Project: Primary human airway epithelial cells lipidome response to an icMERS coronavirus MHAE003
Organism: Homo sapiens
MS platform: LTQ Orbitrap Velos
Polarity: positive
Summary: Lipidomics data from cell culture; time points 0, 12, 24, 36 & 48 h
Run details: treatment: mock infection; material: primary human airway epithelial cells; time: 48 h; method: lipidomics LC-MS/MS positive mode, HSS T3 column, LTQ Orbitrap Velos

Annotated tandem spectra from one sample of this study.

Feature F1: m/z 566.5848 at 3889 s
1. 95.085 | 7 <C7H11+>
2. 97.101 | 7 <C7H13+>
3. 109.101 | 6 <C8H13+>
4. 111.117 | 3
5. 123.117 | 3
6. 239.236 | 2
7. 254.247 | 2
8. 267.267 | 100 <C18H35O+>
9. 270.315 | 7 <C18H40N+>
10. 282.278 | 2
11. 282.315 | 5 <C19H40N+>
12. 295.299 | 3
13. 296.330 | 8 <C20H42N+>
14. 298.310 | 16 <C19H40NO+>
15. 299.313 | 4
16. 300.326 | 3
17. 310.310 | 25 <C20H40NO+>
18. 310.343 | 5
19. 394.440 | 7 <C27H56N+>
20. 450.503 | 5 <C31H64N+>
21. 537.579 | 2
22. 548.573 | 38 <C37H74NO+ (loss of H2O)>
-> Ion C37H76NO2+, likely [M+H]+ of C37H75NO2; structure open.

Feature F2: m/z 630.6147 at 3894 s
1. 250.252 | 3
2. 252.268 | 12 <C17H34N+>
3. 262.252 | 26 <C18H32N+>
4. 264.268 | 100 <C18H34N+>
5. 280.263 | 5 <C18H34NO+>
6. 282.278 | 20 <C18H36NO+>
7. 290.283 | 2
8. 612.607 | 3
9. 630.613 | 4 <C42H80NO2+ (precursor)>
-> [M+H-H2O]+ of Cer 18:1;O2/24:1, C42H81NO3 (rule-based lipid annotation).

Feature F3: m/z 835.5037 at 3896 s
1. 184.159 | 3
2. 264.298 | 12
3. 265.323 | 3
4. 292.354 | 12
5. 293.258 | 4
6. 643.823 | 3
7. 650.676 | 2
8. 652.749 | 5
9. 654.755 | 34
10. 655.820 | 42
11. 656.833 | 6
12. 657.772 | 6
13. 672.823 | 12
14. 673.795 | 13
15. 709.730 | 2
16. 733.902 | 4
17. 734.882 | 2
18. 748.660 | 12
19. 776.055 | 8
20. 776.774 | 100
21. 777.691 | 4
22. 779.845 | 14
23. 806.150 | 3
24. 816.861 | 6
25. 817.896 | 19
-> Not annotated.

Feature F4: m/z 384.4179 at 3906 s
1. 103.075 | 2
2. 240.268 | 1
3. 254.284 | 27 <C17H36N+>
4. 255.291 | 5
5. 256.299 | 12 <C17H38N+>
6. 272.294 | 38 <C17H38NO+>
7. 338.377 | 49 <C23H48N+ (loss of C2H6O)>
8. 340.393 | 2
9. 384.419 | 100 <C25H54NO+ (precursor)>
-> Composition C25H54NO+; not identified further.

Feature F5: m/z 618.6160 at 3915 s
1. 252.268 | 20 <C17H34N+>
2. 264.268 | 100 <C18H34N+>
3. 278.247 | 2
4. 278.283 | 4 <C19H36N+>
5. 282.278 | 21 <C18H36NO+>
6. 292.299 | 3
7. 354.372 | 3
8. 600.608 | 2
-> Head-group and chain ions give ceramide: Cer 18:1;O2/23:0, C41H81NO3, [M+H-H2O]+.

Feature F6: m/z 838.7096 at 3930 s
1. 97.102 | 3
2. 120.966 | 9
3. 146.981 | 17
4. 149.044 | 6 <C5H9O5+>
5. 164.008 | 10
6. 184.073 | 72
7. 207.997 | 41
8. 221.084 | 3
9. 223.079 | 4 <C8H15O7+>
10. 239.091 | 4
11. 252.268 | 16 <C17H34N+>
12. 264.268 | 100 <C18H34N+>
13. 282.278 | 10 <C18H36NO+>
14. 283.046 | 3
15. 292.299 | 14 <C20H38N+>
16. 300.064 | 3
17. 301.058 | 7
18. 356.069 | 4
19. 357.066 | 13
20. 358.066 | 5
21. 359.063 | 6
22. 361.027 | 3
23. 449.397 | 12 <C29H53O3+>
24. 521.260 | 6
25. 631.564 | 9 <C41H75O4+>
26. 653.542 | 4
27. 654.611 | 10
28. 655.618 | 88 <C41H83O5+>
29. 658.645 | 12 <C44H84NO2+>
30. 660.663 | 8 <C44H86NO2+>
31. 675.630 | 6
32. 697.608 | 10
33. 761.501 | 9
34. 773.539 | 25
35. 778.598 | 3
36. 779.610 | 39
-> hexosylceramide; HexCer 18:1;O2/26:1; C50H95NO8; [M+H]+.

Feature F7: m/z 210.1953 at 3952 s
1. 96.081 | 3
2. 98.096 | 18 <C6H12N+>
3. 113.107 | 11 <C6H13N2+ (loss of C6H11N)>
4. 138.127 | 41 <C9H16N+ (loss of C3H8N2)>
5. 148.111 | 5
6. 149.120 | 3
7. 150.090 | 4
8. 150.127 | 3
9. 152.107 | 2
10. 153.110 | 2
11. 153.138 | 100 <C9H17N2+ (loss of C3H7N)>
12. 164.106 | 4
13. 192.138 | 4
14. 193.169 | 11 <C12H21N2+ (loss of NH3)>
15. 210.195 | 18 <C12H24N3+ (precursor)>
-> Ion C12H24N3+, likely [M+H]+ of C12H23N3; structure open.

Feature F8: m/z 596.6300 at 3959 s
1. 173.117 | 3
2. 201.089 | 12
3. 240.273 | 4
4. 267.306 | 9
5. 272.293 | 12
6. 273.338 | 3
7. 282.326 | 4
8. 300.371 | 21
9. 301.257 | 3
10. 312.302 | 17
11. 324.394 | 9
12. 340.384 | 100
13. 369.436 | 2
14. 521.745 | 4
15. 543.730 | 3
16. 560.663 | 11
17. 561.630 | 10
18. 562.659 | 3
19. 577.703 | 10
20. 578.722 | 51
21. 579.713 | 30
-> No annotation.

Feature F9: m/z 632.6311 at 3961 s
1. 252.268 | 13 <C17H34N+>
2. 264.268 | 100 <C18H34N+>
3. 280.299 | 11 <C19H38N+>
4. 282.279 | 20 <C18H36NO+>
5. 292.299 | 92 <C20H38N+>
6. 310.310 | 19 <C20H40NO+>
7. 340.357 | 2
8. 368.388 | 3
9. 614.622 | 3
-> Lipid: Cer 42:1;O2 (C42H83NO3, [M+H-H2O]+). Only the total of carbons and double bonds is known.

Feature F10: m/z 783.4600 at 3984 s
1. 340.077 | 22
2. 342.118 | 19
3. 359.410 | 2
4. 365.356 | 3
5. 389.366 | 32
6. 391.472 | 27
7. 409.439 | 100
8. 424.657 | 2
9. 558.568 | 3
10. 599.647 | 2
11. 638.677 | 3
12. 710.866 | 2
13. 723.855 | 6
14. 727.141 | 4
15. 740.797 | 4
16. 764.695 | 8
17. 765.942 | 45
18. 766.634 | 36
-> No confident match or formula.

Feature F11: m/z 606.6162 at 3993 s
1. 95.085 | 6 <C7H11+>
2. 97.101 | 4 <C7H13+>
3. 109.101 | 7 <C8H13+>
4. 111.117 | 2
5. 123.116 | 3
6. 266.283 | 2
7. 282.278 | 3
8. 284.294 | 100 <C18H38NO+>
9. 312.325 | 4
10. 323.330 | 5 <C22H43O+>
11. 324.361 | 5 <C22H46N+>
12. 340.357 | 15 <C22H46NO+>
13. 575.622 | 10
14. 576.626 | 8
15. 588.605 | 9 <C40H78NO+ (loss of H2O)>
16. 589.609 | 2
-> Best ion formula, uncertain: C40H80NO2+.

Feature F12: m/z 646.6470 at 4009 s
1. 95.085 | 2
2. 109.101 | 2
3. 252.268 | 14 <C17H34N+>
4. 264.268 | 100 <C18H34N+>
5. 278.284 | 15 <C19H36N+>
6. 280.299 | 11 <C19H38N+>
7. 282.279 | 20 <C18H36NO+>
8. 292.299 | 84 <C20H38N+>
9. 296.294 | 3
10. 310.310 | 16 <C20H40NO+>
11. 382.403 | 2
12. 628.638 | 3
13. 646.643 | 3 <C43H84NO2+ (precursor)>
-> ceramide; Cer 43:1;O2; C43H85NO3; [M+H-H2O]+.

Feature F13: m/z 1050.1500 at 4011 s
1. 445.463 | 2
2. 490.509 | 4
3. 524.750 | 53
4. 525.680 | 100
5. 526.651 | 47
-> Not annotated.

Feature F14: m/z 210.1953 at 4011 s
1. 96.081 | 3
2. 98.096 | 17 <C6H12N+>
3. 113.107 | 13 <C6H13N2+ (loss of C6H11N)>
4. 138.127 | 41 <C9H16N+ (loss of C3H8N2)>
5. 148.111 | 6
6. 149.119 | 3
7. 150.091 | 4
8. 150.127 | 5 <C10H16N+ (loss of C2H8N2)>
9. 153.138 | 100 <C9H17N2+ (loss of C3H7N)>
10. 164.106 | 4
11. 192.137 | 3
12. 193.169 | 9 <C12H21N2+ (loss of NH3)>
13. 210.195 | 21 <C12H24N3+ (precursor)>
-> Ion C12H24N3+, likely [M+H]+ of C12H23N3; structure open.

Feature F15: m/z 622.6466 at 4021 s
1. 97.101 | 2
2. 109.101 | 2
3. 267.267 | 55 <C18H35O+>
4. 295.299 | 3 <C20H39O+>
5. 298.310 | 10 <C19H40NO+>
6. 300.325 | 4 <C19H42NO+>
7. 312.325 | 3
8. 323.330 | 84 <C22H43O+>
9. 354.372 | 5 <C23H48NO+>
10. 356.387 | 3
11. 604.637 | 29 <C41H82NO+ (loss of H2O)>
12. 622.648 | 100 <C41H84NO2+ (precursor)>
-> Best ion formula, uncertain: C41H84NO2+.

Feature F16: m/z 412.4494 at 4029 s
1. 282.315 | 66 <C19H40N+>
2. 283.323 | 10
3. 284.331 | 31 <C19H42N+>
4. 300.325 | 100 <C19H42NO+>
5. 368.424 | 4
6. 412.450 | 85 <C27H58NO+ (precursor)>
-> Ion C27H58NO+, likely [M]+ of C27H58NO; structure open.

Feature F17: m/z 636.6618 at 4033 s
1. 91.054 | 27 <C7H7+>
2. 95.085 | 100 <C7H11+>
3. 96.089 | 19
4. 97.101 | 53 <C7H13+>
5. 98.104 | 6
6. 109.101 | 74 <C8H13+>
7. 110.104 | 12
8. 111.117 | 30 <C8H15+>
9. 117.070 | 34
10. 123.117 | 49 <C9H15+>
11. 124.120 | 11
12. 125.132 | 10 <C9H17+>
13. 131.049 | 6
14. 137.132 | 18 <C10H17+>
15. 138.136 | 7
16. 205.101 | 6
17. 207.116 | 5
18. 209.096 | 8
19. 217.101 | 45
20. 267.268 | 30 <C18H35O+>
21. 268.272 | 9
22. 281.245 | 6 <C18H33O2+>
23. 281.281 | 9
24. 283.262 | 9 <C18H35O2+>
25. 284.296 | 6 <C18H38NO+>
26. 295.148 | 11
27. 295.300 | 11 <C20H39O+>
28. 309.276 | 6 <C20H37O2+>
29. 312.174 | 13
30. 323.330 | 15 <C22H43O+>
31. 324.361 | 46 <C22H46N+>
32. 337.347 | 7 <C23H45O+>
33. 338.377 | 5 <C23H48N+>
34. 369.387 | 5
35. 442.402 | 6
36. 618.659 | 32
-> Composition C42H86NO2+; not identified further.

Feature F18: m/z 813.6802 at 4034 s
1. 124.999 | 3
2. 184.073 | 100 <C5H15NO4P+>
3. 185.076 | 5
4. 392.291 | 2
5. 423.382 | 15 <C27H51O3+>
6. 425.397 | 3
7. 451.413 | 11 <C29H55O3+>
-> [M+H]+ of SM 42:2;O2, C47H93N2O6P (rule-based lipid annotation). Sum composition; the individual chains are not resolved.
